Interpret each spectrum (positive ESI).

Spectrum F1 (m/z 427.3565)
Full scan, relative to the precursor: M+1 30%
strong (>30%): 165.091 [C10H13O2+]
medium (5-30%): 81.070 [C6H9+] 95.085 [C7H11+] 205.122 [C13H17O2+] 427.357 [C29H47O2+ (precursor)]
weak (<5%): 166.094
Result: Likely formula C29H46O2 ([M+H]+, ion C29H47O2+). (p = 0.71). It comes off at 14.2 min. Energy setting: 30.
Possible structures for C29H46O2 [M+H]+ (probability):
- CC(C)=CCCC(C)=CCCC(C)CCCC1(C)CCc2c(C)c(O)c(C)c(C)c2O1, p=46%
- CC(C)=CCCC(C)=CCCC(C)=CCCC(C)CCc1c(C)c(O)c(C)c(C)c1O, p=6%
- none of these, p=48%

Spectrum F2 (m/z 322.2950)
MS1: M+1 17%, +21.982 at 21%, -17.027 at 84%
strong (>30%): 71.086 [C5H11+] 89.060 165.112 [C7H17O4+]
medium (5-30%): 57.071 [C4H9+] 85.101 [C6H13+] 107.070 [C4H11O3+] 147.101 [C7H15O3+] 305.269 [C17H37O4+]
Result: Likely formula C17H36O4 ([M+NH4]+, ion C17H40NO4+). (p = 0.93). It comes off at 13.9 min. Energy setting: 30.

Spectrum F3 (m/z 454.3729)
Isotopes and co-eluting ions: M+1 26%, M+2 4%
strong (>30%): 57.070 [C4H9+] 71.086 [C5H11+] 85.101 [C6H13+] 89.060 [C4H9O2+] 133.086 239.149 [C10H23O6+] 297.191 [C13H29O7+] 437.347 [C23H49O7+]
medium (5-30%): 59.050 [C3H7O+] 99.117 [C7H15+] 141.164 [C10H21+] 177.112 [C8H17O4+] 279.180 454.374 [C23H52NO7+ (precursor)]
Result: Likely formula C23H48O7 ([M+NH4]+, ion C23H52NO7+). Likely class: Organooxygen compounds. (p = 0.99). It comes off at 14.0 min. Energy setting: 30.
Possible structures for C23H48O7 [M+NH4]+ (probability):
- CCCCCCCCCCOCC(C)OCCOCCOCCOCCOCCO (in silico), p=17%
- none of these, p=83%

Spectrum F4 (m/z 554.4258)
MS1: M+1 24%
strong (>30%): 57.070 [C4H9+] 71.086 [C5H11+] 85.101 [C6H13+] 89.060 [C4H9O2+] 554.426 [C28H60NO9+ (precursor)]
medium (5-30%): 59.050 [C3H7O+] 73.065 [C4H9O+] 87.044 [C4H7O2+] 101.060 [C5H9O2+] 115.075 [C6H11O2+] 133.086 141.163 [C10H21+] 177.112 [C8H17O4+] 213.185 [C13H25O2+]
Result: Likely formula C28H56O9 ([M+NH4]+, ion C28H60NO9+). (p = 0.78). It comes off at 14.2 min. Energy setting: 30.

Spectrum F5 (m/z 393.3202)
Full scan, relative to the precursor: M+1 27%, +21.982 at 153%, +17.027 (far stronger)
strong (>30%): 57.070 [C4H9+] 71.086 [C5H11+] 85.101 [C6H13+] 89.060
medium (5-30%): 59.050 [C3H7O+] 87.044 [C4H7O2+] 99.117 [C7H15+] 133.086 141.164 [C10H21+] 177.112 195.122 [C8H19O5+] 235.154 [C11H23O5+] 253.164 [C11H25O6+] 393.322 [C21H45O6+ (precursor)]
Result: The ion is C21H45O6+. (p = 1.00). It comes off at 13.8 min. Energy setting: 30.

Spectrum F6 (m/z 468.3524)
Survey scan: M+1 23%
strong (>30%): 57.071 [C4H9+] 71.086 [C5H11+] 85.101 [C6H13+] 89.060 [C4H9O2+] 103.039 [C4H7O3+] 133.086 253.128 [C10H21O7+] 311.170 [C13H27O8+]
medium (5-30%): 59.050 [C3H7O+] 99.117 [C7H15+] 141.164 [C10H21+] 207.123 [C9H19O5+] 235.118 [C10H19O6+] 451.327 [C23H47O8+]
Result: Likely formula C23H46O8 ([M+NH4]+, ion C23H50NO8+). (p = 0.96). It comes off at 13.9 min. Energy setting: 30.
Possible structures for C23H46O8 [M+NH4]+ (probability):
- CCCCCCCCCCOCC(C)OCCOCCOCCOCCOCC(=O)O (in silico), p=15%
- none of these, p=85%

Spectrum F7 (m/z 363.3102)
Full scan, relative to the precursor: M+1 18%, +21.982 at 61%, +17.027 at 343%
strong (>30%): 57.071 [C4H9+] 59.050 [C3H7O+] 71.086 [C5H11+] 85.101 [C6H13+] 89.060 223.154 [C10H23O5+]
medium (5-30%): 99.117 [C7H15+] 103.075 [C5H11O2+] 107.070 [C4H11O3+] 117.091 [C6H13O2+] 141.164 [C10H21+] 147.102 [C7H15O3+] 165.112 [C7H17O4+] 363.312 [C20H43O5+ (precursor)]
Result: The ion is C20H43O5+. (p = 1.00). It comes off at 14.3 min. Energy setting: 30.

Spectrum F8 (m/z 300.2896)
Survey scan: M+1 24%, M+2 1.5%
strong (>30%): 62.061 [C2H8NO+] 300.290 [C18H38NO2+ (precursor)]
medium (5-30%): 57.071 [C4H9+] 71.086 [C5H11+] 283.263 [C18H35O2+]
Result: Neutral formula C18H37NO2 ([M+H]+); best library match Palmitoylethanolamide, SMILES CCCCCCCCCCCCCCCC(=O)NCCO. Branching and double-bond position are not determined by this spectrum. It comes off at 14.4 min. Energy setting: 30.

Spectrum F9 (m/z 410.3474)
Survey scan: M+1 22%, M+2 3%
strong (>30%): 57.070 [C4H9+] 71.086 [C5H11+] 85.101 [C6H13+] 89.060 133.086 195.123 [C8H19O5+] 253.164 [C11H25O6+] 393.321 [C21H45O6+]
medium (5-30%): 59.050 [C3H7O+] 99.117 [C7H15+] 141.164 [C10H21+] 177.112 235.154 394.325
Result: Likely formula C21H44O6 ([M+NH4]+, ion C21H48NO6+). (p = 0.98). It comes off at 14.0 min. Energy setting: 30.
Possible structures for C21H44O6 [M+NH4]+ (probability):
- CCCCCCCCCCOCCCOCCOCCOCCOCCO (in silico), p=6%
- CCCCCCCCCCOCC(C)OCCOCCOCCOCCO (in silico), p=5%
- none of these, p=89%

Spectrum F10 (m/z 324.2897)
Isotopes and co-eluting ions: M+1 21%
strong (>30%): 62.061 [C2H8NO+] 324.290 [C20H38NO2+ (precursor)]
medium (5-30%): 67.055 [C5H7+] 81.070 [C6H9+] 95.086 [C7H11+]
weak (<5%): 109.101 [C8H13+]
Result: Lipid NAE 18:2 (C20H37NO2, [M+H]+); chains and positions are not fixed. (p = 0.99). It comes off at 14.0 min. Energy setting: 30.

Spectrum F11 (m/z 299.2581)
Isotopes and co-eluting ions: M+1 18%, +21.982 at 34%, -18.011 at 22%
strong (>30%): 57.071 [C4H9+] 69.070 [C5H9+] 71.086 [C5H11+] 81.070 [C6H9+] 83.086 [C6H11+] 95.085 [C7H11+] 97.101 [C7H13+] 111.117 [C8H15+] 123.117 [C9H15+] 141.127 [C9H17O+] 263.237 [C18H31O+] 299.258 [C18H35O3+ (precursor)]
medium (5-30%): 67.055 [C5H7+] 245.227 [C18H29+]
Result: The ion is C18H35O3+. (p = 1.00). It comes off at 14.1 min. Energy setting: 30.

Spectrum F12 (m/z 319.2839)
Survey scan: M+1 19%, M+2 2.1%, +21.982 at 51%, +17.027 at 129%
strong (>30%): 57.071 [C4H9+] 59.050 [C3H7O+] 71.086 [C5H11+] 85.101 [C6H13+] 103.075 [C5H11O2+]
medium (5-30%): 69.070 [C5H9+] 83.086 [C6H11+] 99.117 [C7H15+] 121.086 [C5H13O3+] 141.164 [C10H21+] 161.117 [C8H17O3+] 179.128 [C8H19O4+]
Result: Likely formula C18H38O4 ([M+H]+, ion C18H39O4+). Likely class: Organooxygen compounds. (p = 0.99). It comes off at 14.4 min. Energy setting: 30.

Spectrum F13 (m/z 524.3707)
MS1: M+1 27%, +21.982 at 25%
strong (>30%): 104.107 [C5H14NO+] 184.073 [C5H15NO4P+] 524.371 [C26H55NO7P+ (precursor)]
medium (5-30%): 59.050 [C3H7O+] 60.081 [C3H10N+] 86.097 [C5H12N+] 125.000 [C2H6O4P+] 506.360 [C26H53NO6P+]
Result: Level 3: LPC 18:0 | C26H54NO7P | [M+H]+. It comes off at 14.1 min. Energy setting: 30.

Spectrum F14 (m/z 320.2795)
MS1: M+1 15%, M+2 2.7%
strong (>30%): 101.060 [C5H9O2+] 163.097 [C7H15O4+]
medium (5-30%): 57.071 [C4H9+] 71.086 [C5H11+] 85.101 [C6H13+]
weak (<5%): 57.034 [C3H5O+]
Result: Likely formula C17H34O4 ([M+NH4]+, ion C17H38NO4+). (p = 0.98). It comes off at 14.1 min. Energy setting: 30.

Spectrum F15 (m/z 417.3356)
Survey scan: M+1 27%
strong (>30%): 137.060 [C8H9O2+] 417.336 [C27H45O3+ (precursor)]
medium (5-30%): 69.070 [C5H9+] 83.086 [C6H11+] 177.091 [C11H13O2+] 207.102 [C12H15O3+]
weak (<5%): 81.070 [C6H9+] 95.085 [C7H11+] 163.075 [C10H11O2+]
Result: The ion is C27H45O3+. (p = 0.99). It comes off at 14.0 min. Energy setting: 30.

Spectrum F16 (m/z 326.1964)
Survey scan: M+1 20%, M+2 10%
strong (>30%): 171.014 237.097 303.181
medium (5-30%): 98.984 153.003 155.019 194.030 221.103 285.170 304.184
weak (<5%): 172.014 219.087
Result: Unknown. It comes off at 13.9 min. Energy setting: 30.

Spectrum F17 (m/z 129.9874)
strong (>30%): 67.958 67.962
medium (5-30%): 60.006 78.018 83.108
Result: Not annotated. It comes off at 14.4 min. Energy setting: 30.

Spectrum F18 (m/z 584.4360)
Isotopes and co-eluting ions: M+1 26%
strong (>30%): 101.060 [C5H9O2+] 584.437 [C29H62NO10+ (precursor)]
medium (5-30%): 57.034 [C3H5O+] 57.070 [C4H9+] 71.086 [C5H11+] 85.101 [C6H13+] 87.044 [C4H7O2+] 89.060 [C4H9O2+] 133.086 145.086 [C7H13O3+] 213.185 [C13H25O2+]
Result: Likely formula C29H58O10 ([M+NH4]+, ion C29H62NO10+). (p = 0.93). It comes off at 13.9 min. Energy setting: 30.

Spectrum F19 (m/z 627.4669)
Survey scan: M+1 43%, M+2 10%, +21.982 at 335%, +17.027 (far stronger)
strong (>30%): 57.070 [C4H9+] 59.050 [C3H7O+] 71.086 [C5H11+] 85.101 [C6H13+] 89.060 [C4H9O2+] 133.086
medium (5-30%): 73.065 [C4H9O+] 87.044 [C4H7O2+] 99.117 [C7H15+] 103.075 [C5H11O2+] 117.091 [C6H13O2+] 141.164 [C10H21+] 177.112 [C8H17O4+] 429.269 [C19H41O10+]
Result: Likely formula C32H66O11 ([M+H]+, ion C32H67O11+). Likely class: Organooxygen compounds. (p = 0.95). It comes off at 14.1 min. Energy setting: 30.
Possible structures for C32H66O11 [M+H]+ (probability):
- CCCCCCCCCCCCOCCOCCOCCOCCOCCOCCOCCOCCOCCOCCO, p=50%
- CC(C)CC(C)CC(CC(C)C)OCCOCCOCCOCCOCCOCCOCCOCCOCCOCCO, p=5%
- none of these, p=45%

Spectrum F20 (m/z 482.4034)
strong (>30%): 57.071 [C4H9+] 71.086 [C5H11+] 85.101 [C6H13+] 89.060 133.086 482.406 [C25H56NO7+ (precursor)]
medium (5-30%): 59.050 [C3H7O+] 86.105 87.044 [C4H7O2+] 90.063 141.164 [C10H21+] 177.112 297.191 [C13H29O7+] 437.348 [C23H49O7+]
Result: Likely formula C25H52O7 ([M+NH4]+, ion C25H56NO7+). Likely class: Organooxygen compounds. (p = 0.95). It comes off at 13.8 min. Energy setting: 30.
Possible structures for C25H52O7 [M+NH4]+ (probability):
- CCCCCCCCCCCCCOCCOCCOCCOCCOCCOCCO, p=30%
- CC(C)CCCCCCCCCCOCCOCCOCCOCCOCCOCCO, p=11%
- none of these, p=59%

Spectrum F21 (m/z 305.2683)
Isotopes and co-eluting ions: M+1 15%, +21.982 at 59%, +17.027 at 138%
strong (>30%): 89.060
medium (5-30%): 57.070 [C4H9+] 71.086 [C5H11+] 85.101 [C6H13+] 107.070 [C4H11O3+] 147.102 [C7H15O3+] 165.112 [C7H17O4+]
weak (<5%): 59.050 [C3H7O+] 87.044 [C4H7O2+]
Result: The ion is C17H37O4+. (p = 1.00). It comes off at 13.9 min. Energy setting: 30.

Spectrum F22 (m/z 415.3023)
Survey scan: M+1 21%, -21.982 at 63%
strong (>30%): 415.303 [C21H44NaO6+ (precursor)]
weak (<5%): 59.050 [C3H7O+] 89.060 119.085 [C9H11+]
Result: Likely formula C21H44O6 ([M+Na]+, ion C21H44NaO6+). Likely class: Organooxygen compounds. Another ion of the same compound would help confirm this. (p = 0.91). It comes off at 13.8 min. Energy setting: 30.

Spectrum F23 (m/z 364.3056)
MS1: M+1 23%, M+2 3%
strong (>30%): 87.044 [C4H7O2+] 101.060 [C5H9O2+] 189.112 [C9H17O4+]
medium (5-30%): 57.034 [C3H5O+] 57.071 [C4H9+] 71.086 [C5H11+] 85.101 [C6H13+] 131.070 [C6H11O3+] 171.102 [C9H15O3+] 207.123 [C9H19O5+] 347.280 [C19H39O5+] 364.305 [C19H42NO5+ (precursor)]
weak (<5%): 89.060
Result: Likely formula C19H38O5 ([M+NH4]+, ion C19H42NO5+). (p = 0.97). It comes off at 14.0 min. Energy setting: 30.
Possible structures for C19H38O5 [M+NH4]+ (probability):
- 2-(decoxymethyl)-1,4,7,10-tetraoxacyclododecane, CCCCCCCCCCOCC1COCCOCCOCCO1, p=34%
- CCCCCCCCCCOCCOCCOCCOCC(C)=O (in silico), p=5%
- none of these, p=61%

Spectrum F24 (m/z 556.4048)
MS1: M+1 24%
strong (>30%): 57.071 [C4H9+] 59.050 [C3H7O+] 71.086 [C5H11+] 85.101 [C6H13+] 87.044 [C4H7O2+] 89.060 [C4H9O2+] 103.039 [C4H7O3+] 133.086 556.406 [C27H58NO10+ (precursor)]
medium (5-30%): 103.075 [C5H11O2+] 141.164 [C10H21+] 147.065 [C6H11O4+] 341.181 [C14H29O9+] 399.222 [C17H35O10+]
Result: Likely formula C27H54O10 ([M+NH4]+, ion C27H58NO10+). (p = 0.98). It comes off at 13.9 min. Energy setting: 30.

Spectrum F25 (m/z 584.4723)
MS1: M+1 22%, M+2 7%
strong (>30%): 59.050 [C3H7O+] 85.101 [C6H13+] 89.060 [C4H9O2+] 584.475 [C30H66NO9+ (precursor)]
medium (5-30%): 57.070 [C4H9+] 71.086 [C5H11+] 87.044 [C4H7O2+] 117.091 [C6H13O2+] 133.086 141.163 [C10H21+] 177.112 [C8H17O4+] 256.263 [C16H34NO+] 341.217 [C15H33O8+] 539.416 [C28H59O9+]
Result: The ion is C30H66NO9+. (p = 0.95). It comes off at 14.2 min. Energy setting: 30.

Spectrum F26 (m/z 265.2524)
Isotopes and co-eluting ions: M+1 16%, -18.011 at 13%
strong (>30%): 69.070 [C5H9+] 81.070 [C6H9+] 83.086 [C6H11+] 95.086 [C7H11+] 97.101 [C7H13+] 247.242 [C18H31+] 265.253 [C18H33O+ (precursor)]
medium (5-30%): 55.055 [C4H7+] 57.071 [C4H9+] 67.055 [C5H7+] 109.101 [C8H13+] 121.101 [C9H13+] 135.117 [C10H15+] 149.133 [C11H17+]
Result: The ion is C18H33O+. (p = 1.00). It comes off at 13.9 min. Energy setting: 30.

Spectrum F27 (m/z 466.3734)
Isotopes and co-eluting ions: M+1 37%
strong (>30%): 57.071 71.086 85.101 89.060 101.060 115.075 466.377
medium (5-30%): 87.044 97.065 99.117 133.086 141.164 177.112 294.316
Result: Unassigned. It comes off at 14.3 min. Energy setting: 30.

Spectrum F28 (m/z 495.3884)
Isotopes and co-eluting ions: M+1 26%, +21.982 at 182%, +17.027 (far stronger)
strong (>30%): 57.070 [C4H9+] 71.086 [C5H11+] 85.101 [C6H13+] 89.060 [C4H9O2+] 133.086
medium (5-30%): 59.050 87.044 [C4H7O2+] 99.117 [C7H15+] 117.091 141.164 177.112 [C8H17O4+] 221.139 [C10H21O5+] 273.242 279.180
Result: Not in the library, but it fragments like Laureth-5 (CCCCCCCCCCCCOCCOCCOCCOCCOCCO) offset by +88.0524 = +C4H8O2. So [M+H]+ of C26H54O8. Treat the relationship as a lead only. It comes off at 14.1 min. Energy setting: 30.

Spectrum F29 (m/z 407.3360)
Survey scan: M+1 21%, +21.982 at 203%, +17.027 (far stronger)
strong (>30%): 57.070 [C4H9+] 71.086 [C5H11+] 85.101 [C6H13+] 89.060 133.086
medium (5-30%): 59.050 [C3H7O+] 87.044 [C4H7O2+] 99.117 [C7H15+] 103.075 [C5H11O2+] 141.164 [C10H21+] 191.128 [C9H19O4+] 267.180 [C12H27O6+] 273.242 [C16H33O3+] 407.336 [C22H47O6+ (precursor)]
Result: The ion is C22H47O6+. (p = 1.00). It comes off at 14.2 min. Energy setting: 30.

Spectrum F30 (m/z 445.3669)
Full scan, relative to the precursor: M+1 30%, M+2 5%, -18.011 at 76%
strong (>30%): 165.091 [C10H13O2+]
medium (5-30%): 59.050 [C3H7O+]
weak (<5%): 166.094
Result: The ion is C29H49O3+. (p = 0.99). It comes off at 14.2 min. Energy setting: 30.

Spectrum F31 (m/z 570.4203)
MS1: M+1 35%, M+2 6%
strong (>30%): 57.071 [C4H9+] 59.050 [C3H7O+] 71.086 [C5H11+] 85.101 [C6H13+] 87.044 [C4H7O2+] 89.060 [C4H9O2+] 103.039 [C4H7O3+] 133.086 570.422 [C28H60NO10+ (precursor)]
medium (5-30%): 101.060 [C5H9O2+] 103.075 [C5H11O2+] 191.092 [C8H15O5+] 355.197 [C15H31O9+] 553.394 [C28H57O10+]
Result: Likely formula C28H56O10 ([M+NH4]+, ion C28H60NO10+). Likely class: Carboxylic acids and derivatives. (p = 0.93). It comes off at 14.1 min. Energy setting: 30.

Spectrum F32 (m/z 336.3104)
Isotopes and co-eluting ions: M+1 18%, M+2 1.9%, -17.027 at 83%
strong (>30%): 57.071 [C4H9+] 59.050 [C3H7O+] 71.086 [C5H11+] 85.101 [C6H13+] 103.075 [C5H11O2+] 179.128 [C8H19O4+] 319.284 [C18H39O4+]
medium (5-30%): 69.070 [C5H9+] 83.086 [C6H11+] 99.117 [C7H15+] 121.086 [C5H13O3+] 141.164 [C10H21+] 151.096 [C6H15O4+] 161.117 [C8H17O3+]
Result: Likely formula C18H38O4 ([M+NH4]+, ion C18H42NO4+). (p = 0.93). It comes off at 14.4 min. Energy setting: 30.

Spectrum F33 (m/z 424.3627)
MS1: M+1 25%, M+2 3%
strong (>30%): 57.070 [C4H9+] 59.050 [C3H7O+] 71.086 [C5H11+] 85.101 [C6H13+] 89.060 133.086 407.336 [C22H47O6+]
medium (5-30%): 99.117 [C7H15+] 117.091 [C6H13O2+] 141.164 [C10H21+] 151.097 [C6H15O4+] 191.128 [C9H19O4+] 209.138 [C9H21O5+] 267.180 [C12H27O6+]
Result: Likely formula C22H46O6 ([M+NH4]+, ion C22H50NO6+). (p = 0.95). It comes off at 14.4 min. Energy setting: 30.

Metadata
Acquired on: Thermo Scientific Q Exactive Plus
Repository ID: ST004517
